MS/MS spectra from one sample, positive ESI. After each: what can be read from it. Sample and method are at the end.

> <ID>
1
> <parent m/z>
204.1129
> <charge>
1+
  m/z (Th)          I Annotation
  204.1130       1000 C11H14N3O+ (precursor)
  121.0646        810 C8H9O+ (loss of C3H5N3)
   84.0556        637  C3H6N3+
   93.0698         30
  103.0540         19
   91.0541         14
  138.0539         12
Annotation: C11H14N3O+; most likely C11H13N3O as [M+H]+. No structure assigned. Eluted at 1.0 min.

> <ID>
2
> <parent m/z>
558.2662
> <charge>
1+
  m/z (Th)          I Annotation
  558.2662       1000 C26H36N7O7+ (precursor)
  136.0755        523 C8H10NO+
  197.1030        433 C8H13N4O2+
  214.1295        168 C8H16N5O2+
  395.2035        161 C17H27N6O5+
  232.1401        151 C8H18N5O3+
  140.0816         91 C6H10N3O+
  345.1439         89 C18H21N2O5+
  155.0813         74 C7H11N2O2+
  115.0864         63 C5H11N2O+
  112.0867         59 C5H10N3+
  138.0659         56 C6H8N3O+
  172.1078         49 C7H14N3O2+
  127.0863         42 C6H11N2O+
  152.0816         42 C7H10N3O+
  360.1668         42 C17H22N5O4+
  182.0809         38 C9H12NO3+
  180.0766         35 C8H10N3O2+
Annotation: C26H36N7O7+; most likely C26H35N7O7 as [M+H]+. No structure assigned. Likely class: Polypeptides. Eluted at 1.0 min.
Ranked candidates for C26H35N7O7 [M+H]+: N=C(N)NCCCC(NC(=O)CN)C(=O)NC(Cc1ccc(O)cc1)C(=O)NC(Cc1ccc(O)cc1)C(=O)O (in silico), p=13%; something else, p=87%

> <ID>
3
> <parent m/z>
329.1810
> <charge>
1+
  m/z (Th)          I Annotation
  105.0657       1000 C3H9N2O2+
  197.1281        470 C10H17N2O2+
   86.0964        465  C5H12N+
  225.1231        168 C11H17N2O3+
  312.1544        156 C14H22N3O5+ (loss of NH3)
  311.1703        139 C14H23N4O4+ (loss of H2O)
   84.0443        115  C4H6NO+
   87.0552        107 C3H7N2O+
  129.0658         56 C5H9N2O2+
  284.1595         44 C13H22N3O4+ (loss of CH3NO)
   88.0390         38
  141.0652         35
  200.1385         33
  201.1229         32
  131.0813         23
  129.1019         20
  266.1493         19
   86.0600         18
Annotation: C14H25N4O5+; most likely C14H24N4O5 as [M+H]+. No structure assigned. Eluted at 1.1 min.
Ranked candidates for C14H24N4O5 [M+H]+: CC(C)CC(NC(=O)C1CCC(=O)N1)C(=O)NC(CO)C(N)=O (in silico), p=19%; something else, p=81%

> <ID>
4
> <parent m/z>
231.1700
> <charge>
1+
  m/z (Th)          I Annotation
  231.1702       1000 C11H23N2O3+ (precursor)
  132.1017        966 C6H14NO2+ (loss of C5H9NO)
   86.0963        886  C5H12N+
  185.1650        236 C10H21N2O+ (loss of CH2O2)
   88.0392        122 C3H6NO2+
  104.0705         73 C4H10NO2+
  203.0483         51
  214.1434         44 C11H20NO3+ (loss of NH3)
  100.0752         38
   89.0426         34
  213.1608         32
   84.0442         31
  116.0703         31
  118.0744         30
   86.0601         30
  120.0803         29
  158.0267         28
  118.0865         27
Annotation: C11H23N2O3+; most likely C11H22N2O3 as [M+H]+. No structure assigned. Eluted at 1.1 min.
Ranked candidates for C11H22N2O3 [M+H]+: Valylleucine, CC(C)CC(NC(=O)C(N)C(C)C)C(=O)O, p=6%; ValylIsoleucine, CCC(C)C(NC(=O)C(N)C(C)C)C(=O)O, p=6%; something else, p=88%

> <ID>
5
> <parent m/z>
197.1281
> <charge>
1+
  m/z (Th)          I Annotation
   84.0444       1000  C4H6NO+
   86.0964       1000  C5H12N+
  197.1281        241 C10H17N2O2+ (precursor)
  129.0656        142 C5H9N2O2+ (loss of C5H8)
  141.0656         78 C6H9N2O2+ (loss of C4H8)
  152.1069         73 C9H14NO+ (loss of CH3NO)
  113.0707         59 C5H9N2O+ (loss of C5H8O)
   96.0442         40
  179.0689         26
  169.1333         24
  155.0815         23
  110.0598         16
  141.1019         14
  127.0866         13
  179.1178         11
   98.0599         10
Annotation: Composition C10H17N2O2+; not identified further. Likely class: Carboxylic acids and derivatives. Eluted at 1.2 min.

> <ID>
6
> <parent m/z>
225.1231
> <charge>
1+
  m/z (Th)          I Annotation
   86.0964       1000  C5H12N+
   84.0444        541  C4H6NO+
  197.1281        428 C10H17N2O2+ (loss of CO)
  129.0656        100 C5H9N2O2+ (loss of C6H8O)
  141.0656         97 C6H9N2O2+ (loss of C5H8O)
  225.1234         80 C11H17N2O3+ (precursor)
  183.0763         43 C8H11N2O3+ (loss of C3H6)
  113.0708         21
  152.1069         21
  207.1130         10
Annotation: Composition C11H17N2O3+; not identified further. Likely class: Carboxylic acids and derivatives. Eluted at 1.4 min.

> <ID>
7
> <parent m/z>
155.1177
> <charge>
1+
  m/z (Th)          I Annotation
  155.1177       1000 C8H15N2O+ (precursor)
  110.0963        162 C7H12N+ (loss of CH3NO)
   95.0854        108 C7H11+ (loss of CH4N2O)
  113.9635         48
   85.0760         38 C4H9N2+ (loss of C4H6O)
  138.0912         31 C8H12NO+ (loss of NH3)
   83.0855         25 C6H11+ (loss of C2H4N2O)
  131.9741         22
   87.0678         21
  112.1119         19 C7H14N+ (loss of HNCO)
   86.0600         18 C4H8NO+ (loss of C4H7N)
  127.1228         18 C7H15N2+ (loss of CO)
   90.9476          9
   85.1012          9 C6H13+ (loss of C2H2N2O)
  127.0864          9 C6H11N2O+ (loss of C2H4)
   93.0698          8 C7H9+ (loss of CH6N2O)
  113.0707          7 C5H9N2O+ (loss of C3H6)
   97.0646          6
Annotation: Composition C8H15N2O+; not identified further. Eluted at 1.4 min.

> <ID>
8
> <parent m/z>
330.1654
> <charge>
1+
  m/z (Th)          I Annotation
  106.0498       1000 C3H8NO3+
  197.1282        730 C10H17N2O2+
   86.0964        651  C5H12N+
  312.1549        222 C14H22N3O5+ (loss of H2O)
   84.0444        221  C4H6NO+
  189.0868        182 C7H13N2O4+
  225.1235        149 C11H17N2O3+
   88.0393        129 C3H6NO2+
   86.0600        122  C4H8NO+
  229.1546        107 C11H21N2O3+
  129.0658         88 C5H9N2O2+
  141.0658         85 C6H9N2O2+
  171.1127         50 C8H15N2O2+
  201.1229         50 C9H17N2O3+
  199.1069         35
  129.1018         35
  132.0654         33
  116.0707         26
Annotation: Composition C14H24N3O6+; not identified further. Likely class: Carboxylic acids and derivatives. Eluted at 1.5 min.
Ranked candidates: Glu-Leu-Ser, CC(C)CC(NC(=O)C(N)CCC(=O)O)C(=O)NC(CO)C(=O)O as [M+H-H2O]+, p=12%; CC(C)CC(NC(=O)C1CCC(=O)N1)C(=O)NC(CO)C(=O)O as [M+H]+ (in silico), p=7%; Glu-Ile-Ser, CCC(C)C(NC(=O)C(N)CCC(=O)O)C(=O)NC(CO)C(=O)O as [M+H-H2O]+, p=4%; something else, p=77%

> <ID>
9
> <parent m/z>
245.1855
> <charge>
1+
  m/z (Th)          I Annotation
  227.1753       1000 C12H23N2O2+ (loss of H2O)
   86.0964        637  C5H12N+
  245.1856        225 C12H25N2O3+ (precursor)
   86.0237        102 C3H4NO2+
   83.0856         76   C6H11+
  125.1324         72   C9H17+
  140.1430         63  C9H18N+
  181.0968         51
  210.1488         48 C12H20NO2+ (loss of H2O + NH3)
  123.1165         44   C9H15+
  186.0911         39
  182.1179         38
  154.0858         34
  130.0656         31
  131.0693         29
  132.1023         28
  200.1283         27
  154.1230         21
Annotation: Composition C12H25N2O3+; not identified further. Eluted at 1.5 min.

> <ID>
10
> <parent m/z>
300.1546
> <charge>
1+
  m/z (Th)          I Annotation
  197.1282       1000 C10H17N2O2+
   86.0964        642  C5H12N+
   89.0596        484  C4H9O2+
  133.0857        320 C6H13O3+
  283.1744        252
   84.0444        246  C4H6NO+
  225.1231        203 C11H17N2O3+ (loss of C2H5NO2)
  129.0657        106 C5H9N2O2+
   76.0394         98 C2H6NO2+
  177.1119         96 C8H17O4+
  141.0656         91 C6H9N2O2+
  116.0705         76 C5H10NO2+
  173.0918         52 C7H13N2O3+
  282.1446         39
  189.1231         31
  195.1234         21
  113.0708         18
  115.0867         17
Annotation: C13H22N3O5+; most likely C13H21N3O5 as [M+H]+. No structure assigned. Eluted at 1.5 min.

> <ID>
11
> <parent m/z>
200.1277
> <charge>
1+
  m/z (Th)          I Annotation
  154.1224       1000 C9H16NO+ (loss of CH2O2)
  182.1173        686 C10H16NO2+ (loss of H2O)
  109.1010        313 C8H13+ (loss of C2H5NO3)
  155.1065        269 C9H15O2+ (loss of CH3NO)
  183.1014        120 C10H15O3+ (loss of NH3)
  200.1290        100 C10H18NO3+ (precursor)
  137.0960         84 C9H13O+ (loss of CH5NO2)
  111.1167         44 C8H15+ (loss of C2H3NO3)
  128.9505         27
  146.9609         23
  155.0161         15
  136.0753         14
  109.0645         12
   95.0856         10
  136.1118         10
Annotation: C10H18NO3+; most likely C10H17NO3 as [M+H]+. No structure assigned. Eluted at 1.6 min.

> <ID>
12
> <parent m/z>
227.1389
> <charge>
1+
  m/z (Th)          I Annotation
  227.1387       1000 C11H19N2O3+ (precursor)
   86.0963        744  C5H12N+
   86.0599        410  C4H8NO+
  181.1332        387 C10H17N2O+ (loss of CH2O2)
  153.1383        280 C9H17N2+ (loss of C2H2O3)
  199.1436         93 C10H19N2O2+ (loss of CO)
  209.1280         90 C11H17N2O2+ (loss of H2O)
  114.0547         43 C5H8NO2+
  185.1644         41
  124.1118         35  C8H14N+
  114.0911         23
  136.1118         16
  182.1170         14
  125.0708         10
   96.0441          9
Annotation: C11H19N2O3+; most likely C11H18N2O3 as [M+H]+. No structure assigned. Likely class: Carboxylic acids and derivatives. Eluted at 1.6 min.
Ranked candidates for C11H18N2O3 [M+H]+: CC(C)CC1NC(=O)C2C(O)CCN2C1=O, p=27%; cyclo(L-Leu-L-4-Hyp), CC(C)CC1NC(=O)C2CC(O)CN2C1=O, p=12%; cyclo(2-Hydroxy-Pro-Leu), CC(C)CC1NC(=O)C2(O)CCCN2C1=O, p=9%; CCC(C)C1NC(=O)C2C(O)CCN2C1=O, p=6%; CC(C)CC1N=C(O)C2CCC(O)N2C1=O, p=6%; something else, p=40%

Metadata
Source: Homo sapiens
Mass spectrometer: Q Exactive
Study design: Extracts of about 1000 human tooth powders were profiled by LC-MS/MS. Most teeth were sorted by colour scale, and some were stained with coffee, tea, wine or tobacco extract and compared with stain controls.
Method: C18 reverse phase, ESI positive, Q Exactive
Material: tooth powder
Clinical group: no disease reported
Extract: methanol-water (1:1)
Dataset: phase2 1000 teeth
